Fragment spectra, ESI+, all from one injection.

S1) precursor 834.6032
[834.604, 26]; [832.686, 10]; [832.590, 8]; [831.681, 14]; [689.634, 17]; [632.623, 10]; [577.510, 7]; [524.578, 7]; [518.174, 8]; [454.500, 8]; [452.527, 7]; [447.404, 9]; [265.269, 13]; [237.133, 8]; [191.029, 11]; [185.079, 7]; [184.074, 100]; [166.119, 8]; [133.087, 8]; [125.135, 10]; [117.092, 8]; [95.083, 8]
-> phosphatidylcholine; PC 40:6; C48H84NO8P; [M+H]+. tR 731 s.
Annotated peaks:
  834.604 = C48H85NO8P+ (precursor)
  689.634 = C44H83NO4+•
  524.578 = C35H74NO+
  454.500 = C30H64NO+
  447.404 = C26H55O5+
  184.074 = C5H15NO4P+

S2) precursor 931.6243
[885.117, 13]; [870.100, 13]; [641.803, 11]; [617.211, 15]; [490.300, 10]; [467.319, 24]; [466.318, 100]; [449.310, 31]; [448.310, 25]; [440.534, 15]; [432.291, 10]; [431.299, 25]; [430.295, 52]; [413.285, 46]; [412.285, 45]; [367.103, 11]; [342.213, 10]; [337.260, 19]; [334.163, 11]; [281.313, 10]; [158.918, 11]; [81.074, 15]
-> Ion formula C52H87N2O12+; adduct and structure open. tR 302 s.
Annotated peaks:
  490.300 = C24H44NO9+
  466.318 = C26H44NO6+
  449.310 = C23H45O8+
  432.291 = C29H38NO2+
  430.295 = C26H40NO4+
  412.285 = C26H38NO3+
  367.103 = C17H19O9+
  342.213 = C14H32NO8+
  337.260 = C17H37O6+
  334.163 = C18H24NO5+

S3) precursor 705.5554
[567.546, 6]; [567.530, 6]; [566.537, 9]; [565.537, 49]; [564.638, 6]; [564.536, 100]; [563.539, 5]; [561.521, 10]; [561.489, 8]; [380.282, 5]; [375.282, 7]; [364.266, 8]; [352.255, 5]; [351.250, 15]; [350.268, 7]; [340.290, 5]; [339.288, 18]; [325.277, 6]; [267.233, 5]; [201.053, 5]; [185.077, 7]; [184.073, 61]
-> Ion formula C38H78N2O7P+; adduct and structure open. tR 506 s.
Annotated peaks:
  567.546 = C35H71N2O3+
  567.530 = C36H71O4+
  564.536 = C36H70NO3+
  350.268 = C21H36NO3+
  339.288 = C21H39O3+
  267.233 = C17H31O2+
  201.053 = C5H14O6P+
  184.073 = C5H15NO4P+

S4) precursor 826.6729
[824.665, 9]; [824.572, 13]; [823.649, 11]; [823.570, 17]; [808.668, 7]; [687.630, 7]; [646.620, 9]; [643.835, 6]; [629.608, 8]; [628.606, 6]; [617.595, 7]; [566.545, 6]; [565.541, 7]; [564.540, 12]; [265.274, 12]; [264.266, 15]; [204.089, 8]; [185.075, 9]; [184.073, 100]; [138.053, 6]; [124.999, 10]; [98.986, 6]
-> [M+H]+ of PC O-40:3, C48H92NO7P (rule-based lipid annotation). tR 524 s.
Annotated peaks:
  687.630 = C45H83O4+
  617.595 = C38H82O3P+
  184.073 = C5H15NO4P+
  124.999 = C2H6O4P+

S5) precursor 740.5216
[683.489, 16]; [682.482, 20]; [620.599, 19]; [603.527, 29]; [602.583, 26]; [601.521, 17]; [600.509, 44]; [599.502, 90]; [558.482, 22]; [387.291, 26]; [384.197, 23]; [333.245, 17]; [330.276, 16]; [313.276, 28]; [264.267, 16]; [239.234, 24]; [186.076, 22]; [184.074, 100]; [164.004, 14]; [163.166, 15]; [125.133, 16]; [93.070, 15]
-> Ion formula C41H75NO8P+; adduct and structure open. tR 517 s.
Annotated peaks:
  683.489 = C38H70NO7P+•
  682.482 = C38H69NO7P+ loss of C3H6O
  601.521 = C39H69O4+
  599.502 = C39H67O4+
  387.291 = C25H39O3+
  333.245 = C24H31N+•
  313.276 = C22H35N+•
  264.267 = C18H34N+
  184.074 = C5H15NO4P+
  125.133 = C9H17+
  93.070 = C7H9+

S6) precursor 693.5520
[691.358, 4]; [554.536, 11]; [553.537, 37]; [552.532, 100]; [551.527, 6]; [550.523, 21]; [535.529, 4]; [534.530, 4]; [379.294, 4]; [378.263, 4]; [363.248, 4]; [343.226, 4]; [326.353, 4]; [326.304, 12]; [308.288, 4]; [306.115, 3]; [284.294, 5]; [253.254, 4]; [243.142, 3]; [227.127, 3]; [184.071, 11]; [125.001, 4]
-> Ion formula C37H78N2O7P+; adduct and structure open. Class: Organic phosphoric acids and derivatives. tR 489 s.
Annotated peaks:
  552.532 = C35H70NO3+
  326.304 = C20H40NO2+
  284.294 = C18H38NO+

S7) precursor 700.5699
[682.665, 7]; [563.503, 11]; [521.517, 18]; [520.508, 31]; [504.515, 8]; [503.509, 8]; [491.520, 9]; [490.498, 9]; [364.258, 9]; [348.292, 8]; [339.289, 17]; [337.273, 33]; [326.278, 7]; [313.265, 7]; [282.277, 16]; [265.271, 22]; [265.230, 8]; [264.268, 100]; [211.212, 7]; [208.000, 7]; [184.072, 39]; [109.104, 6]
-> Level 3: HexCer 18:1;O2/16:0 | C40H77NO8 | [M+H]+. Double-bond positions are not determined. tR 666 s.
Annotated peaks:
  563.503 = C36H67O4+
  520.508 = C34H66NO2+
  504.515 = C34H66NO+
  491.520 = C34H67O+
  490.498 = C33H64NO+
  339.289 = C21H39O3+
  337.273 = C21H37O3+
  282.277 = C18H36NO+
  264.268 = C18H34N+

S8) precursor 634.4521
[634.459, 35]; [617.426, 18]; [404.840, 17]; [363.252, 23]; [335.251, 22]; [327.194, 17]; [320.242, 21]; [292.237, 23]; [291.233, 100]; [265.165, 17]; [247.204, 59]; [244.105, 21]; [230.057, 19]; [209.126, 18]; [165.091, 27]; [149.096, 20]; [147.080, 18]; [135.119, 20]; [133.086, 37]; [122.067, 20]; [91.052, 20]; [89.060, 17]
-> Ion formula C33H64NO10+; adduct and structure open. tR 446 s.
Annotated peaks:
  617.426 = C33H61O10+ loss of NH3
  327.194 = C21H27O3+
  320.242 = C16H34NO5+
  291.233 = C19H31O2+
  265.165 = C12H25O6+
  247.204 = C17H27O+
  230.057 = C13H10O4+•
  165.091 = C10H13O2+
  149.096 = C10H13O+
  147.080 = C10H11O+
  133.086 = C6H13O3+
  89.060 = C4H9O2+

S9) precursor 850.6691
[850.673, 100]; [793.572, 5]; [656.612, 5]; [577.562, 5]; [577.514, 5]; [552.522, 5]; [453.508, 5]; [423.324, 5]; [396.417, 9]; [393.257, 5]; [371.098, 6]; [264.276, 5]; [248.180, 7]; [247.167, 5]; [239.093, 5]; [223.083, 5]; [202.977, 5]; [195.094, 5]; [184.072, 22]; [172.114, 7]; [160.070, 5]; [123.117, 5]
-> [M+H]+ of PC O-42:5, C50H92NO7P (rule-based lipid annotation). tR 716 s.
Annotated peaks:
  850.673 = C50H93NO7P+ (precursor)
  396.417 = C26H54NO+
  223.083 = C11H13NO4+•
  184.072 = C9H12O4+•
  123.117 = C9H15+

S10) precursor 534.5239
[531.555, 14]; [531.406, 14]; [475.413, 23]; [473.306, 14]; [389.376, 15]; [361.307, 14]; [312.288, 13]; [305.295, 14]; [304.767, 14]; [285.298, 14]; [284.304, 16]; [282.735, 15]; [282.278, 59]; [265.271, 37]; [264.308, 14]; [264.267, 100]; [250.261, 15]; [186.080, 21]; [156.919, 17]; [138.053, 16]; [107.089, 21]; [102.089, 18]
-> Fragments are those of a ceramide. Mass fits Cer 18:1;O2/17:0, C35H69NO3, as [M+H-H2O]+. tR 631 s.
Annotated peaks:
  389.376 = C27H49O+
  312.288 = C19H38NO2+
  282.278 = C18H36NO+
  264.267 = C18H34N+

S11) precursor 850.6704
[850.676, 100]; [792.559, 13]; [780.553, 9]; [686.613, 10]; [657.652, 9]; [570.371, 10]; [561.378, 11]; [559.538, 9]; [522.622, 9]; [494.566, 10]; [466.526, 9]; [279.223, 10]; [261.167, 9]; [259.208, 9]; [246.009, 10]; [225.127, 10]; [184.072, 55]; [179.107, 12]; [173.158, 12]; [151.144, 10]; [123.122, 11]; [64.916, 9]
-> Level 3: PC O-42:5 | C50H92NO7P | [M+H]+. tR 683 s.
Annotated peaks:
  850.676 = C50H93NO7P+ (precursor)
  657.652 = C45H85O2+
  494.566 = C34H72N+
  225.127 = C16H17O+
  184.072 = C5H15NO4P+
  179.107 = C11H15O2+

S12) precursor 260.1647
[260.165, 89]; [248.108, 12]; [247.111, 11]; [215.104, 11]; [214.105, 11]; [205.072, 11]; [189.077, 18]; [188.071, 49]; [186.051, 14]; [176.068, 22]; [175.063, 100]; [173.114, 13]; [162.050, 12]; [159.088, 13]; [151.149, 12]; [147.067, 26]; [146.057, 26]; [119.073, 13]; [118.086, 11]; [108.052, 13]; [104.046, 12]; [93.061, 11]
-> Ion C16H22NO2+, likely [M+H]+ of C16H21NO2; structure open. tR 779 s.
Annotated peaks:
  260.165 = C16H22NO2+ (precursor)
  188.071 = C11H10NO2+ loss of C5H12
  175.063 = C10H9NO2+•
  151.149 = C11H19+
  147.067 = C9H9NO+•
  119.073 = C8H9N+•
  118.086 = C5H12NO2+
Possible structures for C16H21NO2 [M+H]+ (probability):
  2-heptyl-3-hydroxy-4(1H)-Quinolone, CCCCCCCc1nc2ccccc2c(O)c1O 21%
  none of these 79%

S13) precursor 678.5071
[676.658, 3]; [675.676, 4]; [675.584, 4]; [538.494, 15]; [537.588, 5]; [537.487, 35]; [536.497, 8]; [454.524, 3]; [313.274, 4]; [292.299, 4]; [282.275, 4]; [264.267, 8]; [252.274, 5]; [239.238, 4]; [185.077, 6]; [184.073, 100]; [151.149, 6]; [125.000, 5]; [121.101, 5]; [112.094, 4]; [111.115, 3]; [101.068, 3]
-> Ion formula C36H73NO8P+; adduct and structure open. tR 608 s.
Annotated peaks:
  537.487 = C34H65O4+
  313.274 = C19H37O3+
  292.299 = C20H38N+
  264.267 = C18H34N+
  184.073 = C5H15NO4P+
  151.149 = C11H19+
  125.000 = C2H6O4P+
  121.101 = C9H13+

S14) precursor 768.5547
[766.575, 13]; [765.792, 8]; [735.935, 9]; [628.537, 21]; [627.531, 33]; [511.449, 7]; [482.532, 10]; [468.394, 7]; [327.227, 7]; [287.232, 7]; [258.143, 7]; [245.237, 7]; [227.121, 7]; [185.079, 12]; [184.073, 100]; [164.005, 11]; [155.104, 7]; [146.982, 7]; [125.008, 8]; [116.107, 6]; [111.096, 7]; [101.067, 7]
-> Ion formula C43H79NO8P+; adduct and structure open. tR 724 s.
Annotated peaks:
  627.531 = C41H71O4+
  511.449 = C35H59O2+
  482.532 = C32H68NO+
  327.227 = C15H36O5P+
  184.073 = C5H15NO4P+
  116.107 = C6H14NO+

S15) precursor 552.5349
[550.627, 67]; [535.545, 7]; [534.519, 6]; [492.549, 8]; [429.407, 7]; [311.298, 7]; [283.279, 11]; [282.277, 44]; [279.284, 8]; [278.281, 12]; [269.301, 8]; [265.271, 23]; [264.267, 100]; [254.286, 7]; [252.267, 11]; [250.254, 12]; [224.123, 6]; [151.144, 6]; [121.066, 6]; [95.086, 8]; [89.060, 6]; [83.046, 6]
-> Lipid: Cer 18:1;O2/17:0 (C35H69NO3, [M+H]+). Double-bond positions are not determined. tR 627 s.
Annotated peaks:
  264.267 = C18H34N+
  252.267 = C17H34N+
  250.254 = C17H32N+
  121.066 = C8H9O+
  95.086 = C7H11+

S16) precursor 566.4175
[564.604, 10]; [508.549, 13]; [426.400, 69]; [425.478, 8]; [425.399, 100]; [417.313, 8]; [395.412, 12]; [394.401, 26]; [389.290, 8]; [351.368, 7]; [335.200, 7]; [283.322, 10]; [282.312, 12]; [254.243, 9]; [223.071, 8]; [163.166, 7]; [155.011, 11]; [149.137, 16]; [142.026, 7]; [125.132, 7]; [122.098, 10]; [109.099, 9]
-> Lipid: LPE 24:0 (C29H60NO7P, [M+H]+). tR 594 s.
Annotated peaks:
  425.399 = C27H53O3+
  417.313 = C23H46O4P+
  335.200 = C16H32O5P+
  142.026 = C2H9NO4P+
  125.132 = C9H17+

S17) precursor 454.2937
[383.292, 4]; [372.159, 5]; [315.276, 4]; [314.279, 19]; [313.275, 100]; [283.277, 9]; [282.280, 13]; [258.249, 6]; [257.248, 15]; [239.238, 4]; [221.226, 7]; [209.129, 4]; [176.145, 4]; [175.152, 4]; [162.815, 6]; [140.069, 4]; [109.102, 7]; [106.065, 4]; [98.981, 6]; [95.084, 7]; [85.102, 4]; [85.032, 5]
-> Lipid: LPE 16:0 (C21H44NO7P, [M+H]+). Branching and the place of the chain on the backbone are not determined. tR 399 s.
Annotated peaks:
  383.292 = C19H44O5P+ loss of C2HNO2
  313.275 = C19H37O3+
  282.280 = C18H36NO+
  257.248 = C16H33O2+
  239.238 = C16H31O+
  221.226 = C16H29+
  106.065 = C7H8N+
  95.084 = C7H11+
  85.102 = C6H13+

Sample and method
Organism listed for the study: Pseudomonas aeruginosa group
Mass spectrometer: maXis
Material: sputum culture in artificial CF medium
Setting: pH 8
Health: cystic fibrosis
Project: WinCF pH Experiments
Accession: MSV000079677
